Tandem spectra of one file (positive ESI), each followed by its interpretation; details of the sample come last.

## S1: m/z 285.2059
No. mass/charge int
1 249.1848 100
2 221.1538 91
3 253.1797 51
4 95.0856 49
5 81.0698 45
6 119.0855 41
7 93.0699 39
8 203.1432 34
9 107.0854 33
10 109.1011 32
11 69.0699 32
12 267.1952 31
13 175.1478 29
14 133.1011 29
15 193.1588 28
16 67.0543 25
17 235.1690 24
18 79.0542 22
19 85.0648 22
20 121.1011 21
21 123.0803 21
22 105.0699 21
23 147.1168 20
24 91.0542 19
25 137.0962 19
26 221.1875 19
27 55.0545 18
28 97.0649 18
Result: Fragments: 249.1848 C16H25O2+, 221.1538 C14H21O2+. Ion C16H29O4+, likely [M+H]+ of C16H28O4; structure open. tR 3.8 min.
Candidates for C16H28O4 [M+H]+, with the chance of each: dimethyl tetradec-2-enedioate, COC(=O)C=CCCCCCCCCCCC(=O)OC, p=8%; other, p=92%

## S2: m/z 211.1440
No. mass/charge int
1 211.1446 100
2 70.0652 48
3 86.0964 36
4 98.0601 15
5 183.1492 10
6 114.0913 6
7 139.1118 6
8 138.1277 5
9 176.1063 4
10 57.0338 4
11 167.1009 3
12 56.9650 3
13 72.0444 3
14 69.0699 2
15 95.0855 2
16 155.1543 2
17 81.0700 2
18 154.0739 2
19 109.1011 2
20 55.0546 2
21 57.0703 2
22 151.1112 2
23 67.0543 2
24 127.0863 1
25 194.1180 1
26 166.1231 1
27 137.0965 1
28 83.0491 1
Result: Tentative: Cyclo(proline-leucine) (C11H18N2O2, [M+H]+), CC(C)CC1NC(=O)C2CCCN2C1=O, or a close isomer. (Organic acids and derivatives / Carboxylic acids and derivatives). tR 3.9 min.

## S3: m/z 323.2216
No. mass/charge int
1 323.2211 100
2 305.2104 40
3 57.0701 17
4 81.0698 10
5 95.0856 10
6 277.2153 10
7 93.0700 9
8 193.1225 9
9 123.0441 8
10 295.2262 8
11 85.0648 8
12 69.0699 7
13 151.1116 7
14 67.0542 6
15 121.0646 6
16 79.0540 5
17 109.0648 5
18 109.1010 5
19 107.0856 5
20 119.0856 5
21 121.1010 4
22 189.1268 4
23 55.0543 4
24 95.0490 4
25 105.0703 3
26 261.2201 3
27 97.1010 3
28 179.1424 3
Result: Assigned ions: 305.2104 C19H29O3+, 277.2153 C18H29O2+, 193.1225 C12H17O2+, 95.0856 C7H11+, 93.0700 C7H9+, 81.0698 C6H9+. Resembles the [M+H-2H2O]+ spectrum of FA 18:2;O3 (m/z 293.2111); the precursor differs by +CH2O. 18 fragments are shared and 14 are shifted. Ion formula C19H31O4+. The link is tentative. tR 3.9 min.

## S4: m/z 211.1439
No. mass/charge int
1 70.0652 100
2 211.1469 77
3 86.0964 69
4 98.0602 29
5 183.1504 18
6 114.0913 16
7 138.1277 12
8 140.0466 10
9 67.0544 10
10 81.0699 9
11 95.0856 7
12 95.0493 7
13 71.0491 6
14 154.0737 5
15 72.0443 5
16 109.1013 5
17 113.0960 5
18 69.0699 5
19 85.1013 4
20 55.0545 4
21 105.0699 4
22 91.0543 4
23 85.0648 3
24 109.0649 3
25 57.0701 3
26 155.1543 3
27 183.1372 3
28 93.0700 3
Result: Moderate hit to Cyclo(proline-leucine), CC(C)CC1NC(=O)C2CCCN2C1=O; C11H18N2O2 as [M+H]+. The formula is firmer than the structure. Class: Organic acids and derivatives > Carboxylic acids and derivatives. tR 4.0 min.

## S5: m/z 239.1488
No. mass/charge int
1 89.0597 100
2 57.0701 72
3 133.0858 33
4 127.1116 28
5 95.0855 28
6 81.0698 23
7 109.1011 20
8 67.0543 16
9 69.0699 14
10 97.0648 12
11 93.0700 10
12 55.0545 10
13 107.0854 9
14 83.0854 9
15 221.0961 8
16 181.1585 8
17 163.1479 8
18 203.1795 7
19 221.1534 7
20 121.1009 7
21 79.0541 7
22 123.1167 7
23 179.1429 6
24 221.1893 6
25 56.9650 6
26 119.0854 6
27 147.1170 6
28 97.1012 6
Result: Ion formula C10H23O6+; adduct and structure open. tR 4.0 min.
Candidates for C10H22O6 [M+H]+, with the chance of each: pentaethylene glycol, OCCOCCOCCOCCOCCO, p=30%; other, p=70%

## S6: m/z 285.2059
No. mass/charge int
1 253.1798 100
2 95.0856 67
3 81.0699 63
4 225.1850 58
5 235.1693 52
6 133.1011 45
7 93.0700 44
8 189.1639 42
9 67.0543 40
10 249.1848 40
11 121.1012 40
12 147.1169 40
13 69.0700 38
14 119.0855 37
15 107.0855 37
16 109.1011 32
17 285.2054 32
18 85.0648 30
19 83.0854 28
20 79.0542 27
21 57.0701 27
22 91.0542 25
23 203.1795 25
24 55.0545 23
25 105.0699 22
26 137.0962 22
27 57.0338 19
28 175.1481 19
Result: Ion C16H29O4+, likely [M+H]+ of C16H28O4; structure open. tR 4.0 min.

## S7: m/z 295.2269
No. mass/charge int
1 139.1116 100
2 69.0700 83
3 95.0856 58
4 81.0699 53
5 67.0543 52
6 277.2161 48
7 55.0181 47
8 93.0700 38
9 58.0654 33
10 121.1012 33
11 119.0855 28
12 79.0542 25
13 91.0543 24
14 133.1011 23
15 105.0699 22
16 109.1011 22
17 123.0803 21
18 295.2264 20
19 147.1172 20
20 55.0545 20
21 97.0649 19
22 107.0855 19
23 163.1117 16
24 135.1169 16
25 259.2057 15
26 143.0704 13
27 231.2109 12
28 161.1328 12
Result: Peaks explained: 139.1116 C9H15O+, 69.0700 C5H9+. Ion formula C18H31O3+; adduct and structure open. tR 4.0 min.

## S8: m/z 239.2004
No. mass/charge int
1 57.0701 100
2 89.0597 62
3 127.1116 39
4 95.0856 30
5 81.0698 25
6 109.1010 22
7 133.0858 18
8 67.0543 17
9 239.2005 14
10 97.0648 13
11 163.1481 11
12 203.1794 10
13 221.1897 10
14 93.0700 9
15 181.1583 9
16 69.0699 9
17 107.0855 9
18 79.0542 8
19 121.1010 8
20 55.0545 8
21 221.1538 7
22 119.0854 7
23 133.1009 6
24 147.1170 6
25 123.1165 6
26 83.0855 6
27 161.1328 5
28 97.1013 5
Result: Peaks explained: 127.1116 C8H15O+, 95.0856 C7H11+, 57.0701 C4H9+. Ion C15H27O2+, likely [M+H]+ of C15H26O2; structure open. tR 4.1 min.

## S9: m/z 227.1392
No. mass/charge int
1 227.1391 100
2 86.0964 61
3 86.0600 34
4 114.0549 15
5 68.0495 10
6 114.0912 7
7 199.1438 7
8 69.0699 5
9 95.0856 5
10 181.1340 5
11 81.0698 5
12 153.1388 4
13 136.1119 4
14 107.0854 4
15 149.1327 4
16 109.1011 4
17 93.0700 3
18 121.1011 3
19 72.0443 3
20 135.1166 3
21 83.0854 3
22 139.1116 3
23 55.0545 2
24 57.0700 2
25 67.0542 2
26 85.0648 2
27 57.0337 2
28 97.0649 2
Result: Level 3: C11H18N2O3 | [M+H]+ | cyclo(L-Leu-L-4-Hyp) or isomer | CC(C)CC1NC(=O)C2CC(O)CN2C1=O. (Organic acids and derivatives / Carboxylic acids and derivatives). tR 4.1 min.

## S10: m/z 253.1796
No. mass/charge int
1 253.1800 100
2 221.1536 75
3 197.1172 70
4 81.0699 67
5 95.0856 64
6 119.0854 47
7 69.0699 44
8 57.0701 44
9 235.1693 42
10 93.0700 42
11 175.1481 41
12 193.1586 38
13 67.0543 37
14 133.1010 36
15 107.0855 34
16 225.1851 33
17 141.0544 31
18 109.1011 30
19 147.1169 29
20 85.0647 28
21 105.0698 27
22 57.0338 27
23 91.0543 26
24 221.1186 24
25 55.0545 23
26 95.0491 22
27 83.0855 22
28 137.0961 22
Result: Ion formula C15H25O3+; adduct and structure open. tR 4.1 min.

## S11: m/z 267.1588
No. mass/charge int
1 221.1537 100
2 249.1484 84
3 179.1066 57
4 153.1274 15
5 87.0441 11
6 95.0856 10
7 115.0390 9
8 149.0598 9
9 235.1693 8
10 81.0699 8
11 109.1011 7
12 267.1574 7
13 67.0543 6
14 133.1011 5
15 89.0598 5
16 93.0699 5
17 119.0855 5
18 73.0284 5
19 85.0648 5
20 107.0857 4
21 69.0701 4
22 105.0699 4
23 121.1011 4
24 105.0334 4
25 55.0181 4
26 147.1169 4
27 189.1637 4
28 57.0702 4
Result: Assigned ions: 249.1484 C15H21O3+, 221.1537 C14H21O2+, 179.1066 C11H15O2+, 153.1274 C10H17O+. Ion formula C15H23O4+; adduct and structure open. tR 4.1 min.

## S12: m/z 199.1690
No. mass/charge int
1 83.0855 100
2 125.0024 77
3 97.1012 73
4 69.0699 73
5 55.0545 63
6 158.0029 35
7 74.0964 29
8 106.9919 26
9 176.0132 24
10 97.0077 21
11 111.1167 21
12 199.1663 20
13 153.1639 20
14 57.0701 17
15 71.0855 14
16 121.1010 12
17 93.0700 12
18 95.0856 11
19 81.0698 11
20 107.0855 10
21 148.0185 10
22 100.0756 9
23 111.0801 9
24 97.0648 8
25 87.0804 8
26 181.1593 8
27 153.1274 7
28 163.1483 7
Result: Ion C12H23O2+, likely [M+H]+ of C12H22O2; structure open. tR 4.1 min.

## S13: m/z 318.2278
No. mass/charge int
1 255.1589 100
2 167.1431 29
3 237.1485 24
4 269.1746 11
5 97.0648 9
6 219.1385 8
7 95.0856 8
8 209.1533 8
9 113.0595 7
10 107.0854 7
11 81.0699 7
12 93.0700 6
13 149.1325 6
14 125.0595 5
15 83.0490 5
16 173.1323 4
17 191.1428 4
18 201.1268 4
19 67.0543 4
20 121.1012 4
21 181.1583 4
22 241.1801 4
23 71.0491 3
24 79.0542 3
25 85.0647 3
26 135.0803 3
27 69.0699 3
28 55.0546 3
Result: Ion C16H32NO5+, likely [M+NH4]+ of C16H28O5; structure open. tR 4.2 min.
Candidates for C16H28O5 [M+NH4]+, with the chance of each: dimethyl 3-oxotetradecanedioate, COC(=O)CCCCCCCCCCC(=O)CC(=O)OC, p=33%; other, p=67%

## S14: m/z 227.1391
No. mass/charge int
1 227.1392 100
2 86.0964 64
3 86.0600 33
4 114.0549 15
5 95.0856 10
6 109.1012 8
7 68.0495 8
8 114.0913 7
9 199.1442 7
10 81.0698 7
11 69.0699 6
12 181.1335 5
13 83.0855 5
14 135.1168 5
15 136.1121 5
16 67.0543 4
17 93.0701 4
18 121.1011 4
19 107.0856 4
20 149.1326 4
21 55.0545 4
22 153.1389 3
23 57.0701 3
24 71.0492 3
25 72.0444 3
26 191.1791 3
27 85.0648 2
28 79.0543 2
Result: Tentative: cyclo(L-Leu-L-4-Hyp) (C11H18N2O3, [M+H]+), CC(C)CC1NC(=O)C2CC(O)CN2C1=O, or a close isomer. Compound class: Carboxylic acids and derivatives. tR 4.2 min.

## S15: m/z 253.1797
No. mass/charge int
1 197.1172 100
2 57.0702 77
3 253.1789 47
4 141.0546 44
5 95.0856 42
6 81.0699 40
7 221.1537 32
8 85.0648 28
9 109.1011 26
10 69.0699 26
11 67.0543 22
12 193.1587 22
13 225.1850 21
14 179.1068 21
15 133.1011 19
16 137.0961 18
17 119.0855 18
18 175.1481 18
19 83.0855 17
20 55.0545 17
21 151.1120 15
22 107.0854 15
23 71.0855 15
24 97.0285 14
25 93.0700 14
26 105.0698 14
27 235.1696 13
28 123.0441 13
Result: Fragment formulas: 197.1172 C11H17O3+, 57.0702 C4H9+. Ion C15H25O3+, likely [M+H]+ of C15H24O3; structure open. tR 4.2 min.

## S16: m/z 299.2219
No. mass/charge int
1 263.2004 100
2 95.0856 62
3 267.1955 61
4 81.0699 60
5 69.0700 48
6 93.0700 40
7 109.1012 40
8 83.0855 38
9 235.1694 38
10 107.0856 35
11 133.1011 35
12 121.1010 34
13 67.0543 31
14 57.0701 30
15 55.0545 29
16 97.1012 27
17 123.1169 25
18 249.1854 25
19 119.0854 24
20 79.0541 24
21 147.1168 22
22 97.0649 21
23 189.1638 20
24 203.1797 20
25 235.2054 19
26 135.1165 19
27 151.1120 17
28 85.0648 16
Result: Peaks explained: 267.1955 C16H27O3+, 263.2004 C17H27O2+, 95.0856 C7H11+, 93.0700 C7H9+, 81.0699 C6H9+, 69.0700 C5H9+. Ion formula C17H31O4+; adduct and structure open. tR 4.2 min.

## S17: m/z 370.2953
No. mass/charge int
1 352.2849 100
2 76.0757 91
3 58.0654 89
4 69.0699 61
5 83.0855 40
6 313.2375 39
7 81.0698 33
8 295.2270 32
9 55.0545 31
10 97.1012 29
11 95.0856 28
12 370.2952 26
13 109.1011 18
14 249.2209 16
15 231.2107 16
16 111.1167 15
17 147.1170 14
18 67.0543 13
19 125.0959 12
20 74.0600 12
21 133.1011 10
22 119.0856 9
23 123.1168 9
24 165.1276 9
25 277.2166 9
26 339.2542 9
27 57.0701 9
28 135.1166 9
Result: Fragment formulas: 352.2849 C21H38NO3+, 76.0757 C3H10NO+, 69.0699 C5H9+, 58.0654 C3H8N+. Ion formula C21H40NO4+; adduct and structure open. Likely class: Fatty Acyls. tR 4.3 min.

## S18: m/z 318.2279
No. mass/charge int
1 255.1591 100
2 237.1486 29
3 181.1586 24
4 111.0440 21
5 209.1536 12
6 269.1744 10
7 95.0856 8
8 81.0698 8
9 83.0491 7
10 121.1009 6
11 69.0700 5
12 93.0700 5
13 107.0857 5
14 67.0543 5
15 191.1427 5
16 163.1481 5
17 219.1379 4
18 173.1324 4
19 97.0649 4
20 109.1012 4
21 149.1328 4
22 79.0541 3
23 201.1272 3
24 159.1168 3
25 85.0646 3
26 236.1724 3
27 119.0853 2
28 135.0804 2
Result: Ion C16H32NO5+, likely [M+NH4]+ of C16H28O5; structure open. tR 4.3 min.

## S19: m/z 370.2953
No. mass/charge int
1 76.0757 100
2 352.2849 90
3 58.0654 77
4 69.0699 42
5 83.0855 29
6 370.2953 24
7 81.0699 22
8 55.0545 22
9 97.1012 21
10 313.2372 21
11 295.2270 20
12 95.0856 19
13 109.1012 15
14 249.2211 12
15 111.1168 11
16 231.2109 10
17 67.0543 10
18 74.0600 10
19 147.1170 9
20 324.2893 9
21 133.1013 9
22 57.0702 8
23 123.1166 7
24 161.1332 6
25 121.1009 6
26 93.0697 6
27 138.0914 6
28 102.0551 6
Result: Peaks explained: 352.2849 C21H38NO3+, 76.0757 C3H10NO+. Ion formula C21H40NO4+; adduct and structure open. Likely class: Fatty Acyls. tR 4.4 min.

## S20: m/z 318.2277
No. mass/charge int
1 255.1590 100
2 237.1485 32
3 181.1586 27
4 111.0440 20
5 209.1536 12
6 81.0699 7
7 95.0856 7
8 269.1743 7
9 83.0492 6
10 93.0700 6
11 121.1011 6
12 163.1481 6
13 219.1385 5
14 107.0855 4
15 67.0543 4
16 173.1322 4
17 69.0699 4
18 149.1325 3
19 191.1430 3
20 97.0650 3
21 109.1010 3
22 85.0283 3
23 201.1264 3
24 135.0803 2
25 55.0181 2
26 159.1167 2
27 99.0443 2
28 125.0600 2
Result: Ion C16H32NO5+, likely [M+NH4]+ of C16H28O5; structure open. tR 4.4 min.

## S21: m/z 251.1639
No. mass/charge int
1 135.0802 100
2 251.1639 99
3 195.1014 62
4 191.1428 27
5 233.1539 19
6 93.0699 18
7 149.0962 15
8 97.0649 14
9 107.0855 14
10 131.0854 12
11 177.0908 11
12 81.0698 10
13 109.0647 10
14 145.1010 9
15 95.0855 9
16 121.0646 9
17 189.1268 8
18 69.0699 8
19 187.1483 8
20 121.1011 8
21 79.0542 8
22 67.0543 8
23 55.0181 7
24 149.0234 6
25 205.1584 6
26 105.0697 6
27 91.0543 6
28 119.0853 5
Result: Ion formula C15H23O3+; adduct and structure open. tR 4.4 min.

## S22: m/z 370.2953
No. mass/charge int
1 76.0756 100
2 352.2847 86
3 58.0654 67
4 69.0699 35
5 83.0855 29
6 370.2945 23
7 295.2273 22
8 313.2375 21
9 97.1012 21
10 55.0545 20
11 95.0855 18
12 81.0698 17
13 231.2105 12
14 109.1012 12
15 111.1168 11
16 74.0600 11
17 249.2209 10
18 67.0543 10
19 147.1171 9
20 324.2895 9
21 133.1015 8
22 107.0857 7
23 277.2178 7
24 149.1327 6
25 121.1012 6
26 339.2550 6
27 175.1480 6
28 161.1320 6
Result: Fragment formulas: 352.2847 C21H38NO3+, 76.0756 C3H10NO+, 58.0654 C3H8N+. Ion formula C21H40NO4+; adduct and structure open. Likely class: Fatty Acyls. tR 4.5 min.

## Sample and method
Organism: Labrenzia alba
Mass spectrometer: Q Exactive Plus
Preparation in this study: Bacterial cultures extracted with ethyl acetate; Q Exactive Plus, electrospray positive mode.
Extract: ethyl acetate
Method: Q Exactive Plus, positive ESI
Material: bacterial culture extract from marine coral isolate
Project: 18 Bacterial Strains 03092020
